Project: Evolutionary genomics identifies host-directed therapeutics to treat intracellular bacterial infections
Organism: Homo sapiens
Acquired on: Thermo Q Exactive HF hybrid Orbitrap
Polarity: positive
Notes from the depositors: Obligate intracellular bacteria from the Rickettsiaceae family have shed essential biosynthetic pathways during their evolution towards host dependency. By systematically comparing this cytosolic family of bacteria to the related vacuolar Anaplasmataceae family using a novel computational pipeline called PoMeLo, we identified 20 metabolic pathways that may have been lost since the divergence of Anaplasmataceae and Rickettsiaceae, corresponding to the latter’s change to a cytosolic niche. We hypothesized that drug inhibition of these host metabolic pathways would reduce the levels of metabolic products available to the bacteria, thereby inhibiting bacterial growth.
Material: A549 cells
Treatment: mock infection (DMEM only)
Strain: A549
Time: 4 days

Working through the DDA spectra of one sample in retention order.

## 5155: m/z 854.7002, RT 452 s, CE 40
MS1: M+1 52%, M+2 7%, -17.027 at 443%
184.074 100 C5H15NO4P+
86.097 30 C5H12N+
125.000 20 C2H6O4P+
60.082 5 C3H10N+
71.074 3
98.985 3
104.108 2
Annotation: Lipid: PC O-42:3 (C50H96NO7P, [M+H]+). Only the total of carbons and double bonds is known.

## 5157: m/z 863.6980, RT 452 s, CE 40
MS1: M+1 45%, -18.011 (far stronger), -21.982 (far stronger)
86.097 100 C5H12N+
804.625 92
680.634 62 C44H83NNaO2+
863.703 57 precursor
146.982 45 C2H5NaO4P+
71.074 21
184.074 12
67.055 6 C5H7+
81.071 5 C6H9+
301.813 5
102.128 5 C6H16N+
299.021 4
656.716 4
283.305 4
554.286 4
136.100 4
505.244 4
74.984 4
Annotation: C49H97N2NaO6P+; most likely C49H97N2O6P as [M+Na]+. No structure assigned.

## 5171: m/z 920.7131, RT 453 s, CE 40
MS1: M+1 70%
184.074 100 C5H15NO4P+
86.097 29 C5H12N+
125.000 20 C2H6O4P+
98.985 3
71.074 3
920.710 2 precursor
104.108 2
Annotation: Lipid: PC 46:5 (C54H98NO8P, [M+H]+). Only the total of carbons and double bonds is known.

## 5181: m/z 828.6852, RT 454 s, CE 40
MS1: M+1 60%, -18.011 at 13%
184.074 100 C5H15NO4P+
264.269 35
86.097 27 C5H12N+
125.000 18 C2H6O4P+
82.066 7 C5H8N+
630.619 7
60.082 6 C3H10N+
252.269 5
648.631 3
71.074 3
282.279 2
98.985 2
67.055 2
104.108 2
81.071 2
Annotation: ether phosphatidylcholine; PC O-40:2; C48H94NO7P; [M+H]+. Sum composition; the individual chains are not resolved.

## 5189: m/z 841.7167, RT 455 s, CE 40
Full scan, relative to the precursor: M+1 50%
184.074 100 C5H15NO4P+
86.097 23 C5H12N+
125.000 16 C2H6O4P+
60.082 5 C3H10N+
71.074 2
98.985 2
104.108 2
Annotation: [M+H]+ of SM 44:2;O2, C49H97N2O6P (rule-based lipid annotation).

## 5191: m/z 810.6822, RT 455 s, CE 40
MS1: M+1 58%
264.269 100
630.620 21
82.066 20 C5H8N+
184.074 11
252.269 11
67.055 8 C5H7+
81.071 7 C6H9+
95.086 7 C7H11+
79.055 6 C6H7+
282.279 5
69.071 5 C5H9+
93.071 5 C7H9+
96.081 5 C6H10N+
632.636 4 C42H82NO2+
648.631 4 C42H82NO3+
83.086 4 C6H11+
57.071 4 C4H9+
384.384 4
Annotation: Fragments are those of a hexosylceramide. Mass fits HexCer 18:1;O2/24:1, C48H91NO8, as [M+H]+.

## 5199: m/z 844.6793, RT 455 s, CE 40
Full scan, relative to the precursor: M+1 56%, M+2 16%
184.074 100 C5H15NO4P+
86.097 27 C5H12N+
125.000 18 C2H6O4P+
60.082 6 C3H10N+
71.074 3
98.985 3
Annotation: Fragments are those of a phosphatidylcholine. Mass fits PC 40:1, C48H94NO8P, as [M+H]+. Sum composition; the individual chains are not resolved.

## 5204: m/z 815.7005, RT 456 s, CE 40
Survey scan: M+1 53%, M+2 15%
184.074 100 C5H15NO4P+
86.097 22 C5H12N+
125.000 17 C2H6O4P+
60.082 5 C3H10N+
71.074 2
Annotation: sphingomyelin; SM 42:1;O2; C47H95N2O6P; [M+H]+.

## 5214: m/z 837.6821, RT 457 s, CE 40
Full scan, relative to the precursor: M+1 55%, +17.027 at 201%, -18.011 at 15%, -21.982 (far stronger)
184.074 100
86.097 88 C5H12N+
264.269 57
778.609 42
146.982 33
265.272 31
837.686 24 precursor
654.617 21
125.000 20
71.074 15
657.636 14
82.066 14 C5H8N+
81.071 13 C6H9+
67.055 12 C5H7+
185.077 11
95.086 8 C7H11+
301.798 8
88.113 8 C5H14N+
Annotation: Ion formula C47H95N2NaO6P+; adduct and structure open. This ion alone may not settle the call.

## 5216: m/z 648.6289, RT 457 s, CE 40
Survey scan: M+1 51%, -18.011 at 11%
264.269 100
82.066 21 C5H8N+
252.269 17
630.619 12
56.050 10 C3H6N+
282.279 10
67.055 8 C5H7+
81.071 7 C6H9+
79.055 6 C6H7+
95.086 6 C7H11+
55.055 5 C4H7+
648.630 5 precursor
69.071 5 C5H9+
93.071 5 C7H9+
96.082 5 C6H10N+
57.071 5 C4H9+
618.619 4
83.086 3
Annotation: Head-group and chain ions give ceramide: Cer 18:1;O2/24:1, C42H81NO3, [M+H]+. Double-bond positions are not determined.

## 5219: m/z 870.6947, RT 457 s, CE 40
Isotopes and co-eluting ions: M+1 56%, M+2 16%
184.074 100 C5H15NO4P+
86.097 35 C5H12N+
125.000 25 C2H6O4P+
71.074 4
98.985 4
104.108 2
Annotation: Level 3: PC 42:2 | C50H96NO8P | [M+H]+.

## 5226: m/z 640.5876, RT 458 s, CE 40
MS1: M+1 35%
313.274 100
367.321 78
605.551 62
57.071 60 C4H9+
69.071 41 C5H9+
95.086 38 C7H11+
71.086 36 C5H11+
55.055 32 C4H7+
83.086 30 C6H11+
81.071 27 C6H9+
67.055 21 C5H7+
57.034 19 C3H5O+
85.102 18 C6H13+
109.102 17 C8H13+
301.798 16
97.102 16 C7H13+
339.290 13 C21H39O3+
341.304 11
Annotation: Head-group and chain ions give diacylglycerol: DG 16:0_20:1, C39H74O5, [M+NH4]+.

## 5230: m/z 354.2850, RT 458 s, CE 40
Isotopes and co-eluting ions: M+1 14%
103.076 100 C5H11O2+
59.050 40 C3H7O+
87.045 12 C4H7O2+
57.071 7 C4H9+
55.055 4 C4H7+
89.060 4
119.071 3
175.133 3
163.133 3
101.097 3
301.776 2
Annotation: C17H40NO6+; most likely C17H36O6 as [M+NH4]+. No structure assigned.
Chance of each structure for C17H36O6 [M+NH4]+: 0.38 CCCCOCCOCCOCOCCOCCOCCCC; 0.62 not listed

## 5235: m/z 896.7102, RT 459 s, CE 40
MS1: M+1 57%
184.074 100 C5H15NO4P+
86.097 28 C5H12N+
125.000 20 C2H6O4P+
98.985 3
71.074 3
896.712 2 precursor
Annotation: Level 3: PC 44:3 | C52H98NO8P | [M+H]+.

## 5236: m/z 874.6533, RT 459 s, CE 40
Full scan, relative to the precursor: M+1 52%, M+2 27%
689.645 100
95.086 21 C7H11+
184.074 20
81.071 20 C6H9+
69.071 20 C5H9+
67.055 20 C5H7+
71.086 17 C5H11+
83.086 12 C6H11+
97.102 10 C7H13+
109.102 9 C8H13+
85.102 9 C6H13+
121.101 8 C9H13+
185.077 7
93.071 7 C7H9+
79.055 6 C6H7+
86.097 6
125.000 5
352.286 5 C21H38NO3+
Annotation: Lipid: PS 42:1 (C48H92NO10P, [M+H]+).

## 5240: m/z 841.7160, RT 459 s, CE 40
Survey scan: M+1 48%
184.074 100 C5H15NO4P+
86.097 27 C5H12N+
125.000 19 C2H6O4P+
60.082 6 C3H10N+
71.074 3
98.985 2
104.108 2
Annotation: Lipid: SM 44:2;O2 (C49H97N2O6P, [M+H]+).

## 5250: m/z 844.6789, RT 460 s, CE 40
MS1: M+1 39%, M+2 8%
184.074 100 C5H15NO4P+
86.097 28 C5H12N+
125.000 19 C2H6O4P+
60.082 6 C3H10N+
71.074 3
98.985 3
Annotation: Fragments are those of a phosphatidylcholine. Mass fits PC 40:1, C48H94NO8P, as [M+H]+. Only the total of carbons and double bonds is known.

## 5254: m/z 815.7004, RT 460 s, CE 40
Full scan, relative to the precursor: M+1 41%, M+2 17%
184.074 100 C5H15NO4P+
86.097 26 C5H12N+
125.000 18 C2H6O4P+
60.082 5 C3H10N+
71.074 3
98.985 2
104.108 2
Annotation: [M+H]+ of SM 42:1;O2, C47H95N2O6P (rule-based lipid annotation). Only the total of carbons and double bonds is known.

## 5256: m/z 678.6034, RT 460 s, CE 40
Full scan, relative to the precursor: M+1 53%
341.306 100
377.305 67
57.071 47 C4H9+
67.055 44 C5H7+
81.071 44 C6H9+
95.086 40 C7H11+
93.071 28 C7H9+
71.086 24 C5H11+
79.055 24 C6H7+
303.268 23
285.257 22
55.055 19 C4H7+
107.086 17 C8H11+
643.568 17 C42H75O4+
91.055 16 C7H7+
121.102 16 C9H13+
57.034 16 C3H5O+
83.086 14 C6H11+
Annotation: diacylglycerol; DG 18:0_21:3; C42H76O5; [M+NH4]+. Chain lengths come from the fragments; sn-positions and double-bond positions are open.

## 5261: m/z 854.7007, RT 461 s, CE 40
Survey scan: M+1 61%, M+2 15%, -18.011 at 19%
184.074 100 C5H15NO4P+
86.097 28 C5H12N+
125.000 18 C2H6O4P+
60.082 7 C3H10N+
264.269 6
71.074 3
262.253 3
98.985 3
656.633 3
88.113 2
104.108 2
82.066 2
Annotation: Lipid: PC O-42:3 (C50H96NO7P, [M+H]+).
